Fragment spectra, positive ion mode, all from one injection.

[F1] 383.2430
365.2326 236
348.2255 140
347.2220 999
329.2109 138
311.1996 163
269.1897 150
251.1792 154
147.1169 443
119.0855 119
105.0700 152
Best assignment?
Best ion formula, uncertain: C21H35O6+. Observed at 165 s.
Peak formulas, by exact mass: 105.0700: C8H9+; 119.0855: C9H11+; 147.1169: C11H15+; 251.1792: C19H23+; 269.1897: C19H25O+; 311.1996: C21H27O2+ loss of H8O4; 329.2109: C21H29O3+ loss of 3 H2O; 347.2220: C21H31O4+ loss of 2 H2O; 365.2326: C21H33O5+ loss of H2O

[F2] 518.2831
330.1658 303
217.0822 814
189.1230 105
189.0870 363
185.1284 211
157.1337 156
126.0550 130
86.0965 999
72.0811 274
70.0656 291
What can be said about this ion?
C22H40N5O9+; most likely C22H39N5O9 as [M+H]+. No structure assigned. Likely class: Carboxylic acids and derivatives. Observed at 156 s.
Peak formulas, by exact mass: 70.0656: C4H8N+; 72.0811: C4H10N+; 86.0965: C5H12N+; 126.0550: C6H8NO2+; 157.1337: C8H17N2O+; 185.1284: C9H17N2O2+; 189.0870: C7H13N2O4+; 189.1230: C8H17N2O3+; 217.0822: C8H13N2O5+; 330.1658: C14H24N3O6+

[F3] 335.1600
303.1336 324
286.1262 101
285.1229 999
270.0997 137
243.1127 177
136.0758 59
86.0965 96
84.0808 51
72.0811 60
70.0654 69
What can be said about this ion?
C17H23N2O5+; most likely C17H22N2O5 as [M+H]+. No structure assigned. Observed at 164 s.
Peak formulas, by exact mass: 70.0654: C4H8N+; 72.0811: C4H10N+; 84.0808: C5H10N+; 86.0965: C5H12N+; 136.0758: C8H10NO+; 243.1127: C14H15N2O2+ loss of C3H8O3; 270.0997: C15H14N2O3+•; 285.1229: C16H17N2O3+ loss of CH6O2; 303.1336: C16H19N2O4+ loss of CH4O
